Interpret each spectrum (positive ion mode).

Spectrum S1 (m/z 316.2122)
62.061 4
81.070 4
102.091 100 C5H12NO+
115.039 5 C5H7O3+
123.117 22 C9H15+
316.213 35 precursor
Call: Likely formula C16H29NO5 ([M+H]+, ion C16H30NO5+). Class: Fatty Acyls. RT 124 s.
Candidates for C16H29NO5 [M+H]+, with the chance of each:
COC(=O)CCC(=O)OCCN1C(C)(C)CC(O)CC1(C)C 11%
CC1(C)CC(OC(=O)CCCC(=O)O)CC(C)(C)N1CCO (in silico) 3%
COC(=O)CCC(=O)OC1CC(C)(C)N(CCO)C(C)(C)C1 (in silico) 3%
not listed 83%

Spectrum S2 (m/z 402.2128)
81.070 4 C6H9+
84.081 4 C5H10N+
123.117 34 C9H15+
145.049 26 C6H9O4+
162.076 8 C6H12NO4+
202.107 100 C9H16NO4+
402.213 34 precursor
Call: Likely formula C19H31NO8 ([M+H]+, ion C19H32NO8+). Class: Carboxylic acids and derivatives. RT 125 s.
Candidates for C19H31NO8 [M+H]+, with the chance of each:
CC1(C)CC(OC(=O)CCC(=O)O)CC(C)(C)N1CCOC(=O)CCC(=O)O (in silico) 22%
not listed 78%

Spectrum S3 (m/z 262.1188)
50.901 2
72.074 3
87.055 12 C3H7N2O+
91.054 5 C7H7+
98.087 3
103.054 4 C8H7+
104.952 2
106.041 3
107.050 3 C7H7O+
113.058 3
114.067 3 C4H8N3O+
120.081 48 C8H10N+
131.049 4 C9H7O+
173.108 14 C11H13N2+ loss of C2H3NO3
175.122 3 C11H15N2+ loss of C2HNO3
216.114 64 C12H14N3O+ loss of CH2O2
217.117 3
262.119 100 precursor
Call: Likely formula C13H15N3O3 ([M+H]+, ion C13H16N3O3+). Class: Carboxylic acids and derivatives. RT 129 s.

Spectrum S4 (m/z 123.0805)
53.039 2 C4H5+ loss of C4H6O
53.044 2
64.928 2
67.055 13 C5H7+ loss of C3H4O
72.937 26
79.054 17 C6H7+ loss of C2H4O
81.070 14 C6H9+ loss of C2H2O
83.890 2
90.948 10
95.049 4 C6H7O+ loss of C2H4
95.086 32 C7H11+ loss of CO
100.025 2
105.070 3 C8H9+ loss of H2O
107.060 2
113.964 2
117.859 2
119.982 2
123.081 100 precursor
Call: Composition C8H11O+; not identified further. RT 145 s.

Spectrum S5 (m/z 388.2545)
87.044 4
89.060 100 C4H9O2+ (*CCOCCO)
133.086 58 C6H13O3+ (*CCOCCOCCO)
177.112 15 C8H17O4+ (*CCOCCOCCOCCO)
371.228 17 C16H35O9+ loss of NH3
Call: [M+NH4]+ of C16H34O9: Octaethylene glycol, OCCOCCOCCOCCOCCOCCOCCOCCO. Class: Organooxygen compounds. RT 148 s.
Candidates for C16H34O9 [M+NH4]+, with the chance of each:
Octaethylene glycol, OCCOCCOCCOCCOCCOCCOCCOCCO 91%
not listed 9%

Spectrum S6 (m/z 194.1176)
58.066 18 C3H8N+
135.044 58 C8H7O2+ loss of C3H9N
194.118 100 precursor
Call: Likely formula C11H15NO2 ([M+H]+, ion C11H16NO2+). RT 154 s.
Candidates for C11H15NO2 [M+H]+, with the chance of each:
1,3-Benzodioxolylbutanamine, CCC(N)Cc1ccc2c(c1)OCO2 22%
3-[[ethyl(methyl)amino]methyl]benzoic acid, CCN(C)Cc1cccc(C(=O)O)c1 6%
not listed 72%

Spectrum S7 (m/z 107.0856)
65.039 4
78.997 5
79.054 100 C6H7+ loss of C2H4
91.054 50 C7H7+ loss of CH4
97.008 33
105.070 19
107.086 51 precursor
Call: Composition C8H11+; not identified further. RT 156 s.
Candidates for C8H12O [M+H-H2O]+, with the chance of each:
2,5-dimethylcyclohexa-2,4-dien-1-ol, CC1=CC=C(C)C(O)C1 7%
1,5-dimethylcyclohexa-2,4-dien-1-ol, CC1=CC=CC(C)(O)C1 6%
1,4-dimethylcyclohexa-2,4-dien-1-ol, CC1=CCC(C)(O)C=C1 5%
not listed 82%

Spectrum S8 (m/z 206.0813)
96.106 6
118.065 59 C8H8N+ (*c1c[nH]c2ccccc12)
130.065 29 C9H8N+ indolylmethyl (quinolinium)
132.081 12 C9H10N+ (*Cc1c[nH]c2ccccc12)
141.086 6
144.081 9 C10H10N+ loss of CH2O3
146.060 28 C9H8NO+ loss of C2H4O2
160.076 76 C10H10NO+ loss of CH2O2
170.060 33 C11H8NO+ loss of 2 H2O
188.071 94 C11H10NO2+ loss of H2O
206.081 100 precursor
Call: Putatively Indolelactic acid (C11H11NO3, [M+H]+): O=C(O)C(O)Cc1c[nH]c2ccccc12. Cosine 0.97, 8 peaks. RT 172 s.

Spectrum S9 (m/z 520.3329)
89.060 100 C4H9O2+ (*CCOCCO)
133.086 55 C6H13O3+ (*CCOCCOCCO)
177.112 14 C8H17O4+ (*CCOCCOCCOCCO)
Call: Neutral formula C22H46O12 ([M+NH4]+); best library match undecaethylene glycol, SMILES OCCOCCOCCOCCOCCOCCOCCOCCOCCOCCOCCO. RT 172 s.

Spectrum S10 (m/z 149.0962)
55.018 11 C3H3O+ loss of C7H10
79.054 14 C6H7+ loss of C4H6O
93.070 32 C7H9+ loss of C3H4O
100.041 2
105.033 2 C7H5O+ loss of C3H8
107.086 12 C8H11+ loss of C2H2O
107.950 2
121.028 4
121.101 13 C9H13+ loss of CO
130.966 4
131.069 2
131.085 9 C10H11+ loss of H2O
149.096 100 precursor
Call: Composition C10H13O+; not identified further. RT 175 s.

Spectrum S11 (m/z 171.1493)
72.045 69 C3H6NO+ loss of C6H13N
83.086 29 C6H11+ loss of C3H8N2O
89.071 100 C3H9N2O+ loss of C6H10
130.967 9
148.977 56
171.149 99 precursor
Call: Likely formula C9H18N2O ([M+H]+, ion C9H19N2O+). RT 175 s.
Candidates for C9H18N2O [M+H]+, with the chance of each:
3-Cyclohexyl-1,1-dimethylurea, CN(C)C(=O)NC1CCCCC1 27%
not listed 73%

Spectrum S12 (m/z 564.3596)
87.044 10 C4H7O2+
89.060 100 C4H9O2+
133.086 58 C6H13O3+
177.112 11 C8H17O4+
Call: Level 3: C24H50O13 | [M+NH4]+ | dodecaethylene glycol or isomer | OCCOCCOCCOCCOCCOCCOCCOCCOCCOCCOCCOCCO. (Organooxygen compounds). RT 177 s.

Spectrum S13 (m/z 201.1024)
132.081 20 C9H10N+ loss of C3H3NO
159.092 100 C10H11N2+ loss of C2H2O
160.076 5 C10H10NO+ loss of C2H3N
197.012 13
201.102 14 precursor
Call: Composition C12H13N2O+; not identified further. RT 178 s.

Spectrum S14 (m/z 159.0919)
55.935 5
117.959 5
128.951 5
130.065 16 C9H8N+ loss of CH3N
132.081 64 C9H10N+ loss of HCN
159.092 100 precursor
Call: Likely formula C10H10N2 ([M+H]+, ion C10H11N2+). RT 178 s.
Candidates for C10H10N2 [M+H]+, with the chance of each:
6-methyl-5,7-dihydrocyclopenta[b]pyridine-6-carbonitrile, CC1(C#N)Cc2cccnc2C1 17%
7-isocyano-5-methyl-6,7-dihydro-5H-cyclopenta[b]pyridine, [C-]#[N+]C1CC(C)c2cccnc21 6%
5,6,7,8-tetrahydroquinoline-6-carbonitrile, N#CC1CCc2ncccc2C1 6%
not listed 71%

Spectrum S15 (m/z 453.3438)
55.055 3 C4H7+
83.086 4 C6H11+
100.112 50 C6H14N+
111.044 2 C6H7O2+
127.086 3 C6H11N2O+
128.071 5 C6H10NO2+
139.087 6 C7H11N2O+
140.070 3 C7H10NO2+
182.154 11 C11H20NO+
209.165 39 C12H21N2O+
210.149 41 C12H20NO2+
226.192 14 C12H24N3O+
227.176 3 C12H23N2O2+
326.281 6 C18H36N3O2+
336.228 9 C18H30N3O3+
435.333 31 C24H43N4O3+ loss of H2O
436.334 3
453.343 100 precursor
Call: Composition C24H45N4O4+; not identified further. Class: Lactams. RT 181 s.

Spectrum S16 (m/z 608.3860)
79.058 5
87.044 21 C4H7O2+
89.060 100 C4H9O2+ (*CCOCCO)
131.070 9 C6H11O3+
133.086 70 C6H13O3+ (*CCOCCOCCO)
133.847 6
153.803 5
175.097 6 C8H15O4+
177.113 11 C8H17O4+ (*CCOCCOCCOCCO)
194.982 7
Call: [M+NH4]+ of C26H54O14: HO-PEG13-OH, OCCOCCOCCOCCOCCOCCOCCOCCOCCOCCOCCOCCOCCO. RT 183 s.
Candidates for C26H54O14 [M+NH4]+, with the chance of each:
HO-PEG13-OH, OCCOCCOCCOCCOCCOCCOCCOCCOCCOCCOCCOCCOCCO 96%
not listed 4%

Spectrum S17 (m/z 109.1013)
55.055 6 C4H7+ loss of C4H6
67.055 100 C5H7+ loss of C3H6
68.058 4
69.070 4
79.054 4 C6H7+ loss of C2H6
81.070 29 C6H9+ loss of C2H4
87.004 6
107.086 4
109.101 93 precursor
Call: Composition C8H13+; not identified further. RT 191 s.

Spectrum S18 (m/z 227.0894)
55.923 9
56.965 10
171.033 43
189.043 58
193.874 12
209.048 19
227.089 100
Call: No confident match or formula. RT 196 s.

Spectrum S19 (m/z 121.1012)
53.039 3 C4H5+ loss of C5H8
62.930 4
67.054 2
79.054 18 C6H7+ loss of C3H6
91.054 8 C7H7+ loss of C2H6
93.070 31 C7H9+ loss of C2H4
95.049 4
97.008 10
103.054 10
105.070 61 C8H9+ loss of CH4
119.085 4
121.101 100 precursor
Call: Composition C9H13+; not identified further. Class: Benzene and substituted derivatives. RT 196 s.

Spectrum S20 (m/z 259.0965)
119.049 4
121.065 54 C8H9O+
137.060 13 C8H9O2+
149.060 100 C9H9O2+
165.055 22 C9H9O3+ loss of C6H6O
213.091 5 C14H13O2+ loss of CH2O2
259.097 5 precursor
Call: Composition C15H15O4+; not identified further. Class: Stilbenes. RT 218 s.

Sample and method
Source: Mus musculus
Instrument: Q Exactive
Time: day 64
Strain: C57BL/6N
Setting: normal light:dark cycle
Social defeat: no (home cage control)
Latitude and longitude as deposited: 40.10 N, 107.25 W
Treatment: vehicle (borate-buffered saline)
Method: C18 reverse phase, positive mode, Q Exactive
Material: blood plasma
Dataset: ONR Primary - plasma
